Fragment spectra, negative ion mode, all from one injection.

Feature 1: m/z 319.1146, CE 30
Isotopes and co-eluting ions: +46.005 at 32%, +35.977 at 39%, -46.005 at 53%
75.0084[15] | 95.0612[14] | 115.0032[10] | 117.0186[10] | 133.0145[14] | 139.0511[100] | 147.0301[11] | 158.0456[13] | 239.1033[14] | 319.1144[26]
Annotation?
Ion formula probably C12H19N2O8-. Estimated probability 0.57. Observed at 0.9 min.
Assigned peaks: 75.0084 = C2H3O3-; 95.0612 = C5H7N2-; 115.0032 = C4H3O4-; 117.0186 = C4H5O4-; 133.0145 = C4H5O5- (loss of C8H14N2O3); 139.0511 = C6H7N2O2- (loss of C6H12O6); 147.0301 = C5H7O5- (loss of C7H12N2O3); 158.0456 = C6H8NO4- (loss of C6H11NO4); 239.1033 = C11H15N2O4- (loss of CH4O4); 319.1144 = C12H19N2O8- precursor

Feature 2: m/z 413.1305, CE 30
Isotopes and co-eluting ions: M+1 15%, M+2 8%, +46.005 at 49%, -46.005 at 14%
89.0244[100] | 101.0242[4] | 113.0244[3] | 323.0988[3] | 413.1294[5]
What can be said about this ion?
Ion formula C15H25O13-; adduct and structure open. Class: Organooxygen compounds. Estimated probability 1.00. Observed at 0.9 min.
Assigned peaks: 89.0244 = C3H5O3-; 101.0242 = C4H5O3-; 413.1294 = C15H25O13- precursor

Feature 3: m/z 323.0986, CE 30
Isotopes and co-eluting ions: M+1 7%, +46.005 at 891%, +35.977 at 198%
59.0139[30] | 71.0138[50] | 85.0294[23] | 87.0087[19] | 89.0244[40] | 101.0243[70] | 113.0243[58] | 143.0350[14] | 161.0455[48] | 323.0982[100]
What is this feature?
Ion formula C12H19O10-; adduct and structure open. Estimated probability 1.00. Observed at 0.9 min.
Assigned peaks: 59.0139 = C2H3O2-; 71.0138 = C3H3O2-; 85.0294 = C4H5O2-; 87.0087 = C3H3O3-; 89.0244 = C3H5O3-; 101.0243 = C4H5O3-; 113.0243 = C5H5O3-; 143.0350 = C6H7O4- (loss of C6H12O6); 161.0455 = C6H9O5- (loss of C6H10O5); 323.0982 = C12H19O10- precursor

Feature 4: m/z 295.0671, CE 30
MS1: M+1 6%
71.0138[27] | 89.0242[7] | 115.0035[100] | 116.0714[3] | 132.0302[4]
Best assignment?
Likely formula C10H16O10 ([M-H]-, ion C10H15O10-). Estimated probability 0.97. Observed at 0.9 min.
Ranked candidates for C10H16O10 [M-H]-: O=C(O)C=CC(=O)OC(O)C(O)C(O)C(O)C(O)CO, p=14%; Malic acid-1-O-glucopyranoside, O=C(O)CC(OC1OC(CO)C(O)C(O)C1O)C(=O)O, p=7%; O=CC(OC(=O)C(O)CC(=O)O)C(O)C(O)C(O)CO, p=3%; other, p=76%
Assigned peaks: 71.0138 = C3H3O2-; 89.0242 = C3H5O3-; 115.0035 = C4H3O4- (loss of C6H12O6)

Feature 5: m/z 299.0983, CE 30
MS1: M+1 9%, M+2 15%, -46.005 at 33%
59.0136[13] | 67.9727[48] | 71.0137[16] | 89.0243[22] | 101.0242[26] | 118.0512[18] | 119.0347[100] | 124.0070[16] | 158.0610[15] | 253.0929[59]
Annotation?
Ion formula C10H19O10-; adduct and structure open. Estimated probability 0.93. Observed at 0.9 min.
Assigned peaks: 59.0136 = C2H3O2-; 71.0137 = C3H3O2-; 89.0243 = C3H5O3-; 101.0242 = C4H5O3- (loss of C6H14O7); 119.0347 = C4H7O4- (loss of C6H12O6); 253.0929 = C9H17O8- (loss of CH2O2)

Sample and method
Instrument: Thermo Scientific Q Exactive Plus
MassIVE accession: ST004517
